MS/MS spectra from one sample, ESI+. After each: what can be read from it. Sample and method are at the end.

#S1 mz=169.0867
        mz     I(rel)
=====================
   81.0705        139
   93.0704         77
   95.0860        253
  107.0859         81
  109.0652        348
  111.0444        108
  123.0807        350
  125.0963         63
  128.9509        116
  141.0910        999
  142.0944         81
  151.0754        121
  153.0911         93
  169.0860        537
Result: The ion is C9H13O3+. RT 3.9 min.
Fragment ions: 169.0860 = precursor; 151.0754 = C9H11O2+ loss of H2O; 141.0910 = C8H13O2+ loss of CO; 125.0963 = C8H13O+ loss of CO2; 123.0807 = C8H11O+ loss of CH2O2; 111.0444 = C6H7O2+ loss of C3H6O; 109.0652 = C7H9O+ loss of C2H4O2; 107.0859 = C8H11+ loss of CH2O3; 95.0860 = C7H11+ loss of C2H2O3; 93.0704 = C7H9+ loss of C2H4O3; 81.0705 = C6H9+ loss of C3H4O3

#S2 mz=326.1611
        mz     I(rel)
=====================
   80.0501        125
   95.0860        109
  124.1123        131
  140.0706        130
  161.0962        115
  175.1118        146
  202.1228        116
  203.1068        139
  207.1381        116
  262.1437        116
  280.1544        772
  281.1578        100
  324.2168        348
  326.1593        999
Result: Ion C16H24NO6+, likely [M+H]+ of C16H23NO6; structure open. Class: Carboxylic acids and derivatives. RT 4.2 min.
Fragment ions: 326.1593 = precursor; 280.1544 = C15H22NO4+ loss of CH2O2; 262.1437 = C15H20NO3+ loss of CH2O2 + H2O; 207.1381 = C13H19O2+; 203.1068 = C13H15O2+; 202.1228 = C13H16NO+; 175.1118 = C12H15O+; 161.0962 = C11H13O+; 140.0706 = C7H10NO2+; 124.1123 = C8H14N+; 95.0860 = C7H11+; 80.0501 = C5H6N+
Possible structures for C16H23NO6 [M+H]+ (probability): COC(=O)CC1C(C(C)=CC=CC(C)C(=O)O)CNC1C(=O)O (in silico) 0.09; CC(=CC=CC(C)(C)C(=O)O)C1CNC(C(=O)O)C1CC(=O)O 0.06; COC(=O)C(C)C=CC=C(C)C1CNC(C(=O)O)C1CC(=O)O (in silico) 0.03; something else 0.82

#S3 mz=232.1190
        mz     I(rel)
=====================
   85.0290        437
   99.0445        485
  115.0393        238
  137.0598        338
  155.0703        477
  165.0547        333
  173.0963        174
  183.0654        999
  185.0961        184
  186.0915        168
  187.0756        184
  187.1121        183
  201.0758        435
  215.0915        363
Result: Ion C10H18NO5+, likely [M+NH4]+ of C10H14O5; structure open. RT 3.9 min.
Fragment ions: 215.0915 = C10H15O5+ loss of NH3; 201.0758 = C9H13O5+ loss of CH5N; 183.0654 = C9H11O4+ loss of CH7NO; 165.0547 = C9H9O3+ loss of CH9NO2; 155.0703 = C8H11O3+ loss of C2H7NO2; 137.0598 = C8H9O2+ loss of C2H9NO3; 115.0393 = C5H7O3+; 99.0445 = C5H7O2+; 85.0290 = C4H5O2+

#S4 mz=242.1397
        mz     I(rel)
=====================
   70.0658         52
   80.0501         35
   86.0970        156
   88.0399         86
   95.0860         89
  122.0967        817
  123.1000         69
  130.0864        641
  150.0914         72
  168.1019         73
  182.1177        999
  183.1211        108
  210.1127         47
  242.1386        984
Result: The ion is C12H20NO4+. Class: Carboxylic acids and derivatives. RT 3.9 min.
Fragment ions: 242.1386 = precursor; 210.1127 = C11H16NO3+ loss of CH4O; 182.1177 = C10H16NO2+ loss of C2H4O2; 168.1019 = C9H14NO2+ loss of C3H6O2; 150.0914 = C9H12NO+ loss of C3H8O3; 130.0864 = C6H12NO2+; 122.0967 = C8H12N+; 95.0860 = C7H11+; 88.0399 = C3H6NO2+; 86.0970 = C5H12N+; 70.0658 = C4H8N+

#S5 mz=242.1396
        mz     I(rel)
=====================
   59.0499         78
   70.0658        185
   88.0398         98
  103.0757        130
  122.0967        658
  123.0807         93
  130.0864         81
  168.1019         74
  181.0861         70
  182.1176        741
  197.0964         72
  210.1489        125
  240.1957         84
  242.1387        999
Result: Ion C12H20NO4+, likely [M+H]+ of C12H19NO4; structure open. RT 4.1 min.
Fragment ions: 242.1387 = precursor; 182.1176 = C10H16NO2+ loss of C2H4O2; 181.0861 = C10H13O3+ loss of C2H7NO; 168.1019 = C9H14NO2+ loss of C3H6O2; 130.0864 = C6H12NO2+; 123.0807 = C8H11O+; 122.0967 = C8H12N+; 103.0757 = C5H11O2+; 88.0398 = C3H6NO2+; 70.0658 = C4H8N+; 59.0499 = C3H7O+
Possible structures for C12H19NO4 [M+H]+ (probability): C=C(C)C1CNC(C(=O)OC)C1CC(=O)OC 0.16; something else 0.84

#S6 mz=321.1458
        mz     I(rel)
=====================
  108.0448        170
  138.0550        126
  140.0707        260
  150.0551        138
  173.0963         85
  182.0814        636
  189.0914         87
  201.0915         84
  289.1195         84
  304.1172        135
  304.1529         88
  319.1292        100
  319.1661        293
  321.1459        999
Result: The ion is C16H21N2O5+. RT 4.0 min.
Fragment ions: 321.1459 = precursor; 304.1172 = C16H18NO5+ loss of NH3; 289.1195 = C15H17N2O4+ loss of CH4O; 201.0915 = C13H13O2+; 189.0914 = C12H13O2+; 182.0814 = C9H12NO3+; 173.0963 = C12H13O+; 150.0551 = C8H8NO2+; 140.0707 = C7H10NO2+; 138.0550 = C7H8NO2+; 108.0448 = C6H6NO+

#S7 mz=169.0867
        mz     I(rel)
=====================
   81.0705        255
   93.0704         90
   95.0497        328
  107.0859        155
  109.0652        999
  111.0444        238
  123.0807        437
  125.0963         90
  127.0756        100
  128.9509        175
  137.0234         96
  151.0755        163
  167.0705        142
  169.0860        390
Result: The ion is C9H13O3+. RT 4.3 min.
Fragment ions: 169.0860 = precursor; 151.0755 = C9H11O2+ loss of H2O; 127.0756 = C7H11O2+ loss of C2H2O; 125.0963 = C8H13O+ loss of CO2; 123.0807 = C8H11O+ loss of CH2O2; 111.0444 = C6H7O2+ loss of C3H6O; 109.0652 = C7H9O+ loss of C2H4O2; 107.0859 = C8H11+ loss of CH2O3; 95.0497 = C6H7O+ loss of C3H6O2; 93.0704 = C7H9+ loss of C2H4O3; 81.0705 = C6H9+ loss of C3H4O3

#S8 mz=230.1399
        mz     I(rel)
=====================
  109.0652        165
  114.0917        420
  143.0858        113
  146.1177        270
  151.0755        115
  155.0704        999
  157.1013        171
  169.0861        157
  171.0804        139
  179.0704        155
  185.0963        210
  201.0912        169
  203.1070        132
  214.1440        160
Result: The ion is C11H20NO4+. RT 4.3 min.
Fragment ions: 169.0861 = C9H13O3+ loss of C2H7NO; 155.0704 = C8H11O3+ loss of C3H9NO; 151.0755 = C9H11O2+ loss of C2H9NO2; 109.0652 = C7H9O+

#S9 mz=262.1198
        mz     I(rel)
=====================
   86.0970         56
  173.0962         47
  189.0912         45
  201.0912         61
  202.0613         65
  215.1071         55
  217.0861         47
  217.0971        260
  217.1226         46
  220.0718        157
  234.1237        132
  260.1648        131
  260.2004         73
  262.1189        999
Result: Imazapyr, CC(C)C1(C)NC(c2ncccc2C(=O)O)=NC1=O or a close isomer (C13H15N3O3, [M+H]+). RT 4.2 min.
Fragment ions: 262.1189 = precursor; 234.1237 = C12H16N3O2+ loss of CO; 220.0718 = C10H10N3O3+ loss of C3H6; 217.1226 = C12H15N3O+•; 217.0971 = C12H13N2O2+ loss of CH3NO; 202.0613 = C10H8N3O2+ loss of C3H8O; 189.0912 = C12H13O2+ loss of CH3N3O; 173.0962 = C12H13O+ loss of CH3N3O2; 86.0970 = C5H12N+

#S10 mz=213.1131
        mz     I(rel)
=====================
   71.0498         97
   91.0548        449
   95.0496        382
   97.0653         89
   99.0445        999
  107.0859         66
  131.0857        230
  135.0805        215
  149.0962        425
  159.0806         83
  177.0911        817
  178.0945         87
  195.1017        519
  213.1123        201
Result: The ion is C11H17O4+. RT 4.0 min.
Fragment ions: 213.1123 = precursor; 195.1017 = C11H15O3+ loss of H2O; 177.0911 = C11H13O2+ loss of 2 H2O; 159.0806 = C11H11O+ loss of 3 H2O; 149.0962 = C10H13O+ loss of CH2O2 + H2O; 135.0805 = C9H11O+ loss of C2H6O3; 131.0857 = C10H11+ loss of CH6O4; 107.0859 = C8H11+; 99.0445 = C5H7O2+; 97.0653 = C6H9O+; 95.0496 = C6H7O+; 91.0548 = C7H7+; 71.0498 = C4H7O+

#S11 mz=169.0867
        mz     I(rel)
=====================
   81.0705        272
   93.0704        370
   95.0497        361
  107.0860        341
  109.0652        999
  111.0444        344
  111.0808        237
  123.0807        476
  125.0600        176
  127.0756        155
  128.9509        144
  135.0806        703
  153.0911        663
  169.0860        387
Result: The ion is C9H13O3+. RT 4.1 min.
Fragment ions: 169.0860 = precursor; 127.0756 = C7H11O2+ loss of C2H2O; 125.0600 = C7H9O2+ loss of C2H4O; 123.0807 = C8H11O+ loss of CH2O2; 111.0808 = C7H11O+ loss of C2H2O2; 111.0444 = C6H7O2+ loss of C3H6O; 109.0652 = C7H9O+ loss of C2H4O2; 107.0860 = C8H11+ loss of CH2O3; 95.0497 = C6H7O+ loss of C3H6O2; 93.0704 = C7H9+ loss of C2H4O3; 81.0705 = C6H9+ loss of C3H4O3

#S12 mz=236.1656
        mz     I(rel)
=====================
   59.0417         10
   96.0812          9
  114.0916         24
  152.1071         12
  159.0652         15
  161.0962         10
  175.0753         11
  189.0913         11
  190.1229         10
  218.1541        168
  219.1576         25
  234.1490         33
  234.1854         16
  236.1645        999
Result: Ion C14H22NO2+, likely [M+H]+ of C14H21NO2; structure open. RT 4.0 min.
Fragment ions: 236.1645 = precursor; 218.1541 = C14H20NO+ loss of H2O; 190.1229 = C12H16NO+ loss of C2H6O; 161.0962 = C11H13O+ loss of C3H9NO; 152.1071 = C9H14NO+ loss of C5H8O; 114.0916 = C6H12NO+; 96.0812 = C6H10N+

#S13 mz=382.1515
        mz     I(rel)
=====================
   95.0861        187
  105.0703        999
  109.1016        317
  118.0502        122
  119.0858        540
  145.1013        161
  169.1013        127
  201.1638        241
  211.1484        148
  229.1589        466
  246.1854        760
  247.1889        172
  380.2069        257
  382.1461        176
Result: Formula only (level 4): ion C18H24NO8+; adduct uncertain. RT 3.9 min.
Fragment ions: 382.1461 = precursor; 229.1589 = C16H21O+; 211.1484 = C16H19+; 201.1638 = C15H21+; 169.1013 = C13H13+; 145.1013 = C11H13+; 119.0858 = C9H11+; 109.1016 = C8H13+; 105.0703 = C8H9+; 95.0861 = C7H11+

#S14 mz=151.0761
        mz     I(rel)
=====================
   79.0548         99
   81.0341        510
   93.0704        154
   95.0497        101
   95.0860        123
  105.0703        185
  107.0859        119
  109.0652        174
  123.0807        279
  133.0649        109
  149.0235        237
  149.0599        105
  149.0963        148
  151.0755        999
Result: The ion is C9H11O2+. RT 4.3 min.
Fragment ions: 151.0755 = precursor; 133.0649 = C9H9O+ loss of H2O; 123.0807 = C8H11O+ loss of CO; 109.0652 = C7H9O+ loss of C2H2O; 107.0859 = C8H11+ loss of CO2; 105.0703 = C8H9+ loss of CH2O2; 95.0860 = C7H11+ loss of C2O2; 95.0497 = C6H7O+ loss of C3H4O; 93.0704 = C7H9+ loss of C2H2O2; 81.0341 = C5H5O+ loss of C4H6O; 79.0548 = C6H7+ loss of C3H4O2

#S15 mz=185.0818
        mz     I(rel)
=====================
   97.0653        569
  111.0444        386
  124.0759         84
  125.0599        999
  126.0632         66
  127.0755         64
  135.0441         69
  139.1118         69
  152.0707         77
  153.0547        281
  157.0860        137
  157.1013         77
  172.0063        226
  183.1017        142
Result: The ion is C9H13O4+. RT 4.1 min.
Fragment ions: 157.0860 = C8H13O3+ loss of CO; 153.0547 = C8H9O3+ loss of CH4O; 135.0441 = C8H7O2+ loss of CH6O2; 127.0755 = C7H11O2+ loss of C2H2O2; 125.0599 = C7H9O2+ loss of C2H4O2; 111.0444 = C6H7O2+ loss of C3H6O2; 97.0653 = C6H9O+ loss of C3H4O3

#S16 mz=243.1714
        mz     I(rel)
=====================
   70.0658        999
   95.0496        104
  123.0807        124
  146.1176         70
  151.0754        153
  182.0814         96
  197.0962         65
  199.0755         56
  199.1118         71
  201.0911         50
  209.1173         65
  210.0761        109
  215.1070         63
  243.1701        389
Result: Ion C12H23N2O3+, likely [M+H]+ of C12H22N2O3; structure open. RT 4.2 min.
Fragment ions: 243.1701 = precursor; 151.0754 = C9H11O2+ loss of C3H12N2O; 146.1176 = C7H16NO2+ loss of C5H7NO; 123.0807 = C8H11O+; 95.0496 = C6H7O+; 70.0658 = C4H8N+

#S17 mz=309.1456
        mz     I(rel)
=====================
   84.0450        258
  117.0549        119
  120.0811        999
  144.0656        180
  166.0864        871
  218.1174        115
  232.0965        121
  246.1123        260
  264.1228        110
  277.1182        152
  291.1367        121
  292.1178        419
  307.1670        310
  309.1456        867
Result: Ion C15H21N2O5+, likely [M+H]+ of C15H20N2O5; structure open. RT 4.0 min.
Fragment ions: 309.1456 = precursor; 292.1178 = C15H18NO5+ loss of NH3; 277.1182 = C14H17N2O4+ loss of CH4O; 264.1228 = C14H18NO4+ loss of CH3NO; 246.1123 = C14H16NO3+ loss of CH5NO2; 232.0965 = C13H14NO3+ loss of C2H7NO2; 218.1174 = C13H16NO2+ loss of C2H5NO3; 166.0864 = C9H12NO2+; 144.0656 = C6H10NO3+; 120.0811 = C8H10N+; 117.0549 = C5H9O3+; 84.0450 = C4H6NO+
Possible structures for C15H20N2O5 [M+H]+ (probability): COC(=O)C(N)CCC(=O)NC(Cc1ccccc1)C(=O)O (in silico) 0.16; something else 0.84

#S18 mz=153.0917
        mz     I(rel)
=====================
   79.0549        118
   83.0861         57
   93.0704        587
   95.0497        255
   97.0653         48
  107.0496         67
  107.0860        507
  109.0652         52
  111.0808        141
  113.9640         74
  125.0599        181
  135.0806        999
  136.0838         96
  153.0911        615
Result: The ion is C9H13O2+. May be an in-source fragment. RT 4.1 min.
Fragment ions: 153.0911 = precursor; 135.0806 = C9H11O+ loss of H2O; 125.0599 = C7H9O2+ loss of C2H4; 111.0808 = C7H11O+ loss of C2H2O; 109.0652 = C7H9O+ loss of C2H4O; 107.0860 = C8H11+ loss of CH2O2; 107.0496 = C7H7O+ loss of C2H6O; 97.0653 = C6H9O+ loss of C3H4O; 95.0497 = C6H7O+ loss of C3H6O; 93.0704 = C7H9+ loss of C2H4O2; 83.0861 = C6H11+ loss of C3H2O2; 79.0549 = C6H7+ loss of C3H6O2

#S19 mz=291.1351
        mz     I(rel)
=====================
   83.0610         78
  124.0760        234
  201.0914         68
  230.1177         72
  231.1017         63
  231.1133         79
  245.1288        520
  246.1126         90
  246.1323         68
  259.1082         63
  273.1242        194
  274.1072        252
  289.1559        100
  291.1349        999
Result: The ion is C15H19N2O4+. RT 4.0 min.
Fragment ions: 291.1349 = precursor; 274.1072 = C15H16NO4+ loss of NH3; 273.1242 = C15H17N2O3+ loss of H2O; 259.1082 = C14H15N2O3+ loss of CH4O; 246.1126 = C14H16NO3+ loss of CH3NO; 245.1288 = C14H17N2O2+ loss of CH2O2; 231.1133 = C13H15N2O2+ loss of C2H4O2; 231.1017 = C14H15O3+ loss of CH4N2O; 230.1177 = C14H16NO2+ loss of CH3NO2; 201.0914 = C13H13O2+ loss of C2H6N2O2; 124.0760 = C7H10NO+; 83.0610 = C4H7N2+

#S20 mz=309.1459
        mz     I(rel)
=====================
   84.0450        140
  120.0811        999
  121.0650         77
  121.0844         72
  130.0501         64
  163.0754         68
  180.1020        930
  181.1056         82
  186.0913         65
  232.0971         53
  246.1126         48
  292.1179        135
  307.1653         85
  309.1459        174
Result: The ion is C15H21N2O5+. RT 4.4 min.
Fragment ions: 309.1459 = precursor; 292.1179 = C15H18NO5+ loss of NH3; 246.1126 = C14H16NO3+ loss of CH5NO2; 232.0971 = C13H14NO3+ loss of C2H7NO2; 186.0913 = C12H12NO+; 180.1020 = C10H14NO2+; 163.0754 = C10H11O2+; 130.0501 = C5H8NO3+; 121.0650 = C8H9O+; 120.0811 = C8H10N+; 84.0450 = C4H6NO+

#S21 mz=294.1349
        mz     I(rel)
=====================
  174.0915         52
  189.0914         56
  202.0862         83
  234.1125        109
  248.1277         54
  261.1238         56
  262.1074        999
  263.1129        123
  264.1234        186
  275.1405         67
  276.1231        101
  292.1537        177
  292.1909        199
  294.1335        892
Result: The ion is C15H20NO5+. RT 4.1 min.
Fragment ions: 294.1335 = precursor; 276.1231 = C15H18NO4+ loss of H2O; 264.1234 = C14H18NO4+ loss of CH2O; 262.1074 = C14H16NO4+ loss of CH4O; 248.1277 = C14H18NO3+ loss of CH2O2; 234.1125 = C13H16NO3+ loss of C2H4O2; 202.0862 = C12H12NO2+ loss of C3H8O3; 189.0914 = C12H13O2+; 174.0915 = C11H12NO+

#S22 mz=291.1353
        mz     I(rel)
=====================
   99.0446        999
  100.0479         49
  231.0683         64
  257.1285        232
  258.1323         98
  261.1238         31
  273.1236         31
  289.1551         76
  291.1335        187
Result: The ion is C15H19N2O4+. RT 3.9 min.
Fragment ions: 291.1335 = precursor; 99.0446 = C5H7O2+

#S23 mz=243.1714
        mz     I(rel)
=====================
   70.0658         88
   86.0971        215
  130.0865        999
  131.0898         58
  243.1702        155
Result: Ion C12H23N2O3+, likely [M+H]+ of C12H22N2O3; structure open. Class: Carboxylic acids and derivatives. RT 4.1 min.
Fragment ions: 243.1702 = precursor; 130.0865 = C6H12NO2+; 86.0971 = C5H12N+; 70.0658 = C4H8N+

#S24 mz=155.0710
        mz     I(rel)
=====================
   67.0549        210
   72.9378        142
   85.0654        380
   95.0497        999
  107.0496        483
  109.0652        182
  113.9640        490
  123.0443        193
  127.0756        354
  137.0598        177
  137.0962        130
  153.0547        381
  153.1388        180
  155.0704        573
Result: The ion is C8H11O3+. RT 4.1 min.
Fragment ions: 155.0704 = precursor; 137.0598 = C8H9O2+ loss of H2O; 127.0756 = C7H11O2+ loss of CO; 123.0443 = C7H7O2+ loss of CH4O; 109.0652 = C7H9O+ loss of CH2O2; 107.0496 = C7H7O+ loss of CH4O2; 95.0497 = C6H7O+ loss of C2H4O2; 85.0654 = C5H9O+ loss of C3H2O2; 67.0549 = C5H7+ loss of C3H4O3

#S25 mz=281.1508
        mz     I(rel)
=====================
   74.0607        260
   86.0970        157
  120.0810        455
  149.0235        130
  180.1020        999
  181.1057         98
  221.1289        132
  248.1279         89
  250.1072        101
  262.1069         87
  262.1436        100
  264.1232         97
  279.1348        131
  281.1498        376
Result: Ion C14H21N2O4+, likely [M+H]+ of C14H20N2O4; structure open. RT 4.2 min.
Fragment ions: 281.1498 = precursor; 264.1232 = C14H18NO4+ loss of NH3; 250.1072 = C13H16NO4+ loss of CH5N; 221.1289 = C12H17N2O2+ loss of C2H4O2; 180.1020 = C10H14NO2+; 149.0235 = C8H5O3+; 120.0810 = C8H10N+; 86.0970 = C5H12N+; 74.0607 = C3H8NO+
Possible structures for C14H20N2O4 [M+H]+ (probability): COC(=O)C(Cc1ccccc1)NC(=O)C(N)C(C)O (in silico) 0.23; something else 0.77

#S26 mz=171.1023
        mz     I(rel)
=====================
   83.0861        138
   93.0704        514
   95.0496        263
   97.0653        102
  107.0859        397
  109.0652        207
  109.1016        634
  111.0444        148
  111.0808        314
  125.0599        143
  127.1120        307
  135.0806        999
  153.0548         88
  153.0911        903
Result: The ion is C9H15O3+. RT 4.1 min.
Fragment ions: 153.0911 = C9H13O2+ loss of H2O; 135.0806 = C9H11O+ loss of 2 H2O; 127.1120 = C8H15O+ loss of CO2; 125.0599 = C7H9O2+ loss of C2H6O; 111.0808 = C7H11O+ loss of C2H4O2; 111.0444 = C6H7O2+ loss of C3H8O; 109.1016 = C8H13+ loss of CH2O3; 109.0652 = C7H9O+ loss of C2H6O2; 107.0859 = C8H11+ loss of CH2O2 + H2O; 97.0653 = C6H9O+ loss of C3H6O2; 95.0496 = C6H7O+ loss of C3H8O2; 93.0704 = C7H9+ loss of C2H6O3; 83.0861 = C6H11+ loss of C3H4O3

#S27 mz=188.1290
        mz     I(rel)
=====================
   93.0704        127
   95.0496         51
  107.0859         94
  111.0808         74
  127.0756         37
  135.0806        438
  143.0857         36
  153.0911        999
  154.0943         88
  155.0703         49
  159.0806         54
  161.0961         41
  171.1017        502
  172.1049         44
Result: Ion C9H18NO3+, likely [M+NH4]+ of C9H14O3; structure open. RT 4.1 min.
Fragment ions: 171.1017 = C9H15O3+ loss of NH3; 153.0911 = C9H13O2+ loss of H2O + NH3; 135.0806 = C9H11O+ loss of 2 H2O + NH3; 111.0808 = C7H11O+ loss of C2H7NO2; 107.0859 = C8H11+ loss of CH7NO3; 95.0496 = C6H7O+ loss of C3H11NO2; 93.0704 = C7H9+ loss of C2H9NO3
Possible structures for C9H14O3 [M+NH4]+ (probability): 5-(4-oxopentyl)oxolan-2-one, CC(=O)CCCC1CCC(=O)O1 0.22; 6-(3-oxobutyl)oxan-2-one, CC(=O)CCC1CCCC(=O)O1 0.04; something else 0.74

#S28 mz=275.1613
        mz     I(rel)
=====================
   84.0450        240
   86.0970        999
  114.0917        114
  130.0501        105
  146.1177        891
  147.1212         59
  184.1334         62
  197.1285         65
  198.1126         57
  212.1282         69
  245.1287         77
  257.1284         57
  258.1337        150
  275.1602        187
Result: Level 3: related to the [M+H]+ ion of gamma-Glutamylleucine, CC(C)CC(NC(=O)CCC(N)C(=O)O)C(=O)O, with +CH2 (+14.0157 Da). 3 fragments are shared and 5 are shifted. So [M+H]+ of C12H22N2O5. Probably one more CH2 (methylated form or homolog); the site is not known. The link is tentative. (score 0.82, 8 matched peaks). RT 4.0 min.
Fragment ions: 275.1602 = precursor; 258.1337 = C12H20NO5+ loss of NH3; 212.1282 = C11H18NO3+ loss of CH5NO2; 198.1126 = C10H16NO3+ loss of C2H7NO2; 184.1334 = C10H18NO2+ loss of C2H5NO3; 146.1177 = C7H16NO2+; 130.0501 = C5H8NO3+; 86.0970 = C5H12N+; 84.0450 = C4H6NO+

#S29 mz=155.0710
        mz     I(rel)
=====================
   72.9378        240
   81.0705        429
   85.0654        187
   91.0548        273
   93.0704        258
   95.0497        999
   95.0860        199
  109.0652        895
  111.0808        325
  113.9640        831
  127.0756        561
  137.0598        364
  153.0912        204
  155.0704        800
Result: The ion is C8H11O3+. RT 4.2 min.
Fragment ions: 155.0704 = precursor; 137.0598 = C8H9O2+ loss of H2O; 127.0756 = C7H11O2+ loss of CO; 111.0808 = C7H11O+ loss of CO2; 109.0652 = C7H9O+ loss of CH2O2; 95.0497 = C6H7O+ loss of C2H4O2; 93.0704 = C7H9+ loss of CH2O3; 91.0548 = C7H7+ loss of CH2O2 + H2O; 85.0654 = C5H9O+ loss of C3H2O2; 81.0705 = C6H9+ loss of C2H2O3

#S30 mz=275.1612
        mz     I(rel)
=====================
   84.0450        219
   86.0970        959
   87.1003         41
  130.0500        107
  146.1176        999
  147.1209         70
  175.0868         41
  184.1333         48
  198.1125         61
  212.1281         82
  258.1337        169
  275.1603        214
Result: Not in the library, but it fragments like gamma-Glutamylleucine (CC(C)CC(NC(=O)CCC(N)C(=O)O)C(=O)O) offset by +14.0157 = +CH2. (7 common, 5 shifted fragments) So [M+H]+ of C12H22N2O5. Likely change: one more CH2 (methylated form or homolog). The link is tentative. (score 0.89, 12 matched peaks). RT 4.1 min.
Fragment ions: 275.1603 = precursor; 258.1337 = C12H20NO5+ loss of NH3; 212.1281 = C11H18NO3+ loss of CH5NO2; 198.1125 = C10H16NO3+ loss of C2H7NO2; 184.1333 = C10H18NO2+ loss of C2H5NO3; 146.1176 = C7H16NO2+; 130.0500 = C5H8NO3+; 86.0970 = C5H12N+; 84.0450 = C4H6NO+

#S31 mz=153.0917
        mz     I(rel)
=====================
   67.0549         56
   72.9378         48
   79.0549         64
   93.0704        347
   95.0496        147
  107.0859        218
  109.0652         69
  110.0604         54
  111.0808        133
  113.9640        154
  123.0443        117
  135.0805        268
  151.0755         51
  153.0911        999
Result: The ion is C9H13O2+. RT 3.9 min.
Fragment ions: 153.0911 = precursor; 135.0805 = C9H11O+ loss of H2O; 123.0443 = C7H7O2+ loss of C2H6; 111.0808 = C7H11O+ loss of C2H2O; 109.0652 = C7H9O+ loss of C2H4O; 107.0859 = C8H11+ loss of CH2O2; 95.0496 = C6H7O+ loss of C3H6O; 93.0704 = C7H9+ loss of C2H4O2; 79.0549 = C6H7+ loss of C3H6O2; 67.0549 = C5H7+ loss of C4H6O2

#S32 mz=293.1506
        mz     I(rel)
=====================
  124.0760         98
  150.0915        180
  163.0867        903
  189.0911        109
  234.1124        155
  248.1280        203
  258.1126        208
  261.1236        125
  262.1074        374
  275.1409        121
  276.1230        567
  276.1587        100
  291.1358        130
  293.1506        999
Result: Ion C15H21N2O4+, likely [M+NH4]+ of C15H17NO4; structure open. RT 4.3 min.
Fragment ions: 293.1506 = precursor; 276.1230 = C15H18NO4+ loss of NH3; 275.1409 = C15H19N2O3+ loss of H2O; 262.1074 = C14H16NO4+ loss of CH5N; 261.1236 = C14H17N2O3+ loss of CH4O; 258.1126 = C15H16NO3+ loss of H2O + NH3; 248.1280 = C14H18NO3+ loss of CH3NO; 234.1124 = C13H16NO3+ loss of C2H5NO; 189.0911 = C12H13O2+; 163.0867 = C9H11N2O+; 150.0915 = C9H12NO+; 124.0760 = C7H10NO+

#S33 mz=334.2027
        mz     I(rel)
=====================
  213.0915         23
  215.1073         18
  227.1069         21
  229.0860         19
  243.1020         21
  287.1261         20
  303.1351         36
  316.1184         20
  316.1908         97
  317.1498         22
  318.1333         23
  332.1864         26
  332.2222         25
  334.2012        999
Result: The ion is C19H28NO4+. RT 4.1 min.
Fragment ions: 334.2012 = precursor; 316.1908 = C19H26NO3+ loss of H2O; 215.1073 = C14H15O2+

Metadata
Listed for the study as a whole: Synechococcus, environmental samples
Mass spectrometer: Q Exactive HF-X
Preparation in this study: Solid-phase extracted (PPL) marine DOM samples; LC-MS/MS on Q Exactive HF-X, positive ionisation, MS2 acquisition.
Method: positive mode, MS2, Q Exactive HF-X
Title: DOM Interlab-LCMS 2021 - lab 18
Tags: DOM, Interlab LCMS
MassIVE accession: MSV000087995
